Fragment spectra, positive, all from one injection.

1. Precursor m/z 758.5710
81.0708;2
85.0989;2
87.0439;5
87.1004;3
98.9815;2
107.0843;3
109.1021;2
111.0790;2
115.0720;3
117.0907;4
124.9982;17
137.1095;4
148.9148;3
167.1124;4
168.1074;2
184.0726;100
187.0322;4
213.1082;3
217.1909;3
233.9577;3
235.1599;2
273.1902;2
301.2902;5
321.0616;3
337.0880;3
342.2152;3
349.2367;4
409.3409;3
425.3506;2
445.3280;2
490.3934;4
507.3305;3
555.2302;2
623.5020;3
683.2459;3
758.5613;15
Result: Fragments are those of a phosphatidylcholine. Mass fits PC 34:2, C42H80NO8P, as [M+H]+. It comes off at 8.4 min.
Annotated peaks: m/z 758.5613 C42H81NO8P+ precursor | m/z 184.0726 C5H15NO4P+ | m/z 87.0439 C4H7O2+

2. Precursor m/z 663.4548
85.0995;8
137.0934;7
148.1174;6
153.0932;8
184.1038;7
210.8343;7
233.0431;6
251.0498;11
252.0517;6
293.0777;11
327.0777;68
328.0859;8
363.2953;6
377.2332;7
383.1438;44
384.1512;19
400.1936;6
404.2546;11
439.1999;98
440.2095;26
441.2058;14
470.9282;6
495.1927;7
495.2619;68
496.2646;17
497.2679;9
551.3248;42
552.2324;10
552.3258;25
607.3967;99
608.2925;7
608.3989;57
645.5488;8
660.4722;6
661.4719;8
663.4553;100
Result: Unknown. It comes off at 9.2 min.

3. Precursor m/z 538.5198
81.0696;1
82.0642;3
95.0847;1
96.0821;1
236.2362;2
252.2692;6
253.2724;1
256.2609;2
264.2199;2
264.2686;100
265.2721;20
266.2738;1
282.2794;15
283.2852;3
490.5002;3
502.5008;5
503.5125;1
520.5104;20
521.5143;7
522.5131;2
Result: [M+H]+ of Cer 18:1;O2/16:0, C34H67NO3 (rule-based lipid annotation). It comes off at 9.8 min.

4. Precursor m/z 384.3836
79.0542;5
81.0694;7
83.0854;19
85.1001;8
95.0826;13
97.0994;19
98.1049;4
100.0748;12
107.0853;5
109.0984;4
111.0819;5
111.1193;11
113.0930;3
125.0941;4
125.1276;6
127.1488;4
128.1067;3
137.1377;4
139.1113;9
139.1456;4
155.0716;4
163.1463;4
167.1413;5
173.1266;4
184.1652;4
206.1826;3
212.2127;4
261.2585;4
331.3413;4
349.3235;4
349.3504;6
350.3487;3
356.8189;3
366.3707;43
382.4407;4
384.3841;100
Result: Composition C24H50NO2+; not identified further. Estimated probability 0.98. It comes off at 8.8 min.
Annotated peaks: m/z 384.3841 C24H50NO2+ precursor | m/z 366.3707 C24H48NO+ | m/z 139.1113 C9H15O+ | m/z 128.1067 C7H14NO+ | m/z 107.0853 C8H11+ | m/z 100.0748 C5H10NO+ | m/z 85.1001 C6H13+ | m/z 83.0854 C6H11+ | m/z 81.0694 C6H9+ | m/z 79.0542 C6H7+

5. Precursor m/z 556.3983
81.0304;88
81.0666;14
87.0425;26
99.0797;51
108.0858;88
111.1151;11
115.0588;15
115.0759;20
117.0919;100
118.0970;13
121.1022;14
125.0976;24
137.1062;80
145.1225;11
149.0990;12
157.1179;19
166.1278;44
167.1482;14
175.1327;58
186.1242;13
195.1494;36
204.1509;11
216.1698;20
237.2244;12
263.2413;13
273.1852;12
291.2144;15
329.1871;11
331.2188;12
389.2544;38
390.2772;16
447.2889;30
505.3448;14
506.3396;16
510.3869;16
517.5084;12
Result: No confident match or formula. It comes off at 8.9 min.

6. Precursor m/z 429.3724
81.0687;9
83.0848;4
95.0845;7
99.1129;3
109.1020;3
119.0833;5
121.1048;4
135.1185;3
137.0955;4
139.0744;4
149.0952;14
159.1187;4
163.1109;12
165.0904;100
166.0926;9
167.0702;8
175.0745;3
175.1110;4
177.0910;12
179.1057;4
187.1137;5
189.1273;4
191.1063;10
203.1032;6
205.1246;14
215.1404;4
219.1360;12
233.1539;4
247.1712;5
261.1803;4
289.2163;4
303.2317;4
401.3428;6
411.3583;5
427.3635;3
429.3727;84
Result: Composition C29H49O2+; not identified further. Estimated probability 0.98. It comes off at 9.1 min.
Structure candidates for C29H48O2 [M+H]+, most likely first: Cc1c(C)c2c(c(C)c1O)CCC(C)(C=CCC(C)CCCC(C)CCCC(C)C)O2 26% | something else 74%
Annotated peaks: m/z 429.3727 C29H49O2+ precursor | m/z 303.2317 C20H31O2+ | m/z 191.1063 C12H15O2+ | m/z 189.1273 C13H17O+ | m/z 179.1057 C11H15O2+ | m/z 177.0910 C11H13O2+ | m/z 175.1110 C12H15O+ | m/z 165.0904 C10H13O2+ | m/z 163.1109 C11H15O+ | m/z 149.0952 C10H13O+ | m/z 139.0744 C8H11O2+ | m/z 137.0955 C9H13O+ | m/z 95.0845 C7H11+ | m/z 81.0687 C6H9+

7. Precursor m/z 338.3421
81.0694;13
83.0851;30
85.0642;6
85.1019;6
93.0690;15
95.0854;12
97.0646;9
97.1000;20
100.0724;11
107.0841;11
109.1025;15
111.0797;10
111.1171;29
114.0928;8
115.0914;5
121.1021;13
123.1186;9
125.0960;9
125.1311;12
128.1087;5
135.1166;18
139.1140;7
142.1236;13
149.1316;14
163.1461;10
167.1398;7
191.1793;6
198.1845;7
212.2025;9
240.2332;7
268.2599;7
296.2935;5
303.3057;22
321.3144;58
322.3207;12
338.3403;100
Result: Likely formula C22H43NO ([M+H]+, ion C22H44NO+). Estimated probability 0.96. It comes off at 8.1 min.
Annotated peaks: m/z 338.3403 C22H44NO+ precursor | m/z 321.3144 C22H41O+ | m/z 296.2935 C19H38NO+ | m/z 198.1845 C12H24NO+ | m/z 149.1316 C11H17+ | m/z 135.1166 C10H15+ | m/z 125.1311 C9H17+ | m/z 125.0960 C8H13O+ | m/z 111.1171 C8H15+ | m/z 111.0797 C7H11O+ | m/z 97.1000 C7H13+ | m/z 97.0646 C6H9O+ | m/z 95.0854 C7H11+ | m/z 93.0690 C7H9+ | m/z 85.0642 C5H9O+ | m/z 83.0851 C6H11+ | m/z 81.0694 C6H9+

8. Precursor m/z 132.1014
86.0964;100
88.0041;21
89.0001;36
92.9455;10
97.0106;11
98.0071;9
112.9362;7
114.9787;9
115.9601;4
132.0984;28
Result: Likely formula C6H13NO2 ([M+H]+, ion C6H14NO2+). Estimated probability 0.98. It comes off at 7.7 min.
Structure candidates for C6H13NO2 [M+H]+, most likely first: Leucine, CC(C)CC(N)C(=O)O 13% | Isoleucine, CCC(C)C(N)C(=O)O 6% | Norleucine, CCCCC(N)C(=O)O 4% | something else 77%
Annotated peaks: m/z 86.0964 C5H12N+

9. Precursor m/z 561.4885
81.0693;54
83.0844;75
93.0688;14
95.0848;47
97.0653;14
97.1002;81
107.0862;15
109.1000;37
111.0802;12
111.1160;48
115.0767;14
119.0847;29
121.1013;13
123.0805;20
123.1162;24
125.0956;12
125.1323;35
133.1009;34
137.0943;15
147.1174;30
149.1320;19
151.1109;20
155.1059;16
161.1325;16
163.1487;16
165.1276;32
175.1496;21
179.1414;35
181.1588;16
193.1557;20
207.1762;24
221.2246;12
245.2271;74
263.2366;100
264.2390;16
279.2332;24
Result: Composition C36H65O4+; not identified further. Estimated probability 1.00. It comes off at 9.8 min.
Annotated peaks: m/z 263.2366 C18H31O+ | m/z 221.2246 C16H29+ | m/z 181.1588 C12H21O+ | m/z 179.1414 C12H19O+ | m/z 165.1276 C11H17O+ | m/z 161.1325 C12H17+ | m/z 155.1059 C9H15O2+ | m/z 151.1109 C10H15O+ | m/z 149.1320 C11H17+ | m/z 133.1009 C10H13+ | m/z 125.1323 C9H17+ | m/z 125.0956 C8H13O+ | m/z 123.1162 C9H15+ | m/z 123.0805 C8H11O+ | m/z 121.1013 C9H13+ | m/z 119.0847 C9H11+ | m/z 111.1160 C8H15+ | m/z 111.0802 C7H11O+ | m/z 109.1000 C8H13+ | m/z 97.1002 C7H13+ | m/z 97.0653 C6H9O+ | m/z 95.0848 C7H11+ | m/z 93.0688 C7H9+ | m/z 83.0844 C6H11+ | m/z 81.0693 C6H9+

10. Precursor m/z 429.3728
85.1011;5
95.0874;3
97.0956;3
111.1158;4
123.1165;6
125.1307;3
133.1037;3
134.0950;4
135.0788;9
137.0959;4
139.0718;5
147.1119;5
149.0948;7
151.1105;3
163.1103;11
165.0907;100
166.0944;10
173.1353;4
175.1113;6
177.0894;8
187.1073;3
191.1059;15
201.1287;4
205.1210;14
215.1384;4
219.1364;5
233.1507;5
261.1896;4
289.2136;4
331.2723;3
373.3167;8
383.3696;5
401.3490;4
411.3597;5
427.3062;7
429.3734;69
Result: Composition C29H49O2+; not identified further. Estimated probability 1.00. It comes off at 9.0 min.
Annotated peaks: m/z 429.3734 C29H49O2+ precursor | m/z 411.3597 C29H47O+ | m/z 219.1364 C14H19O2+ | m/z 205.1210 C13H17O2+ | m/z 191.1059 C12H15O2+ | m/z 177.0894 C11H13O2+ | m/z 175.1113 C12H15O+ | m/z 165.0907 C10H13O2+ | m/z 163.1103 C11H15O+ | m/z 149.0948 C10H13O+ | m/z 137.0959 C9H13O+ | m/z 123.1165 C9H15+ | m/z 85.1011 C6H13+

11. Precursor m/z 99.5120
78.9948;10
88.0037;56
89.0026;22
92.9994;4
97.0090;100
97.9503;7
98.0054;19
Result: Not annotated. It comes off at 8.1 min.

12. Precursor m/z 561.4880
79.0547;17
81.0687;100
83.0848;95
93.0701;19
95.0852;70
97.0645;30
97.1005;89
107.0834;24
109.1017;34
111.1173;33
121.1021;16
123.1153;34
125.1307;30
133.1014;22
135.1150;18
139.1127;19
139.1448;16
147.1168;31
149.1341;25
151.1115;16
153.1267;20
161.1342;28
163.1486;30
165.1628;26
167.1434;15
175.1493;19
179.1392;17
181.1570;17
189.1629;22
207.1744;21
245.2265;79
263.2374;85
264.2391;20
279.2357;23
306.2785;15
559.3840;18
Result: Composition C36H65O4+; not identified further. Estimated probability 1.00. It comes off at 9.8 min.
Annotated peaks: m/z 207.1744 C14H23O+ | m/z 189.1629 C14H21+ | m/z 181.1570 C12H21O+ | m/z 165.1628 C12H21+ | m/z 153.1267 C10H17O+ | m/z 151.1115 C10H15O+ | m/z 147.1168 C11H15+ | m/z 133.1014 C10H13+ | m/z 111.1173 C8H15+ | m/z 109.1017 C8H13+ | m/z 97.1005 C7H13+ | m/z 97.0645 C6H9O+ | m/z 95.0852 C7H11+ | m/z 93.0701 C7H9+ | m/z 83.0848 C6H11+ | m/z 81.0687 C6H9+ | m/z 79.0547 C6H7+

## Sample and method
Species: Homo sapiens
MS platform: maXis
Material: stool
Treatment: antibiotic use within <6 months
Clinical group: vaginal birth
Extract: 90% EtOH
Study: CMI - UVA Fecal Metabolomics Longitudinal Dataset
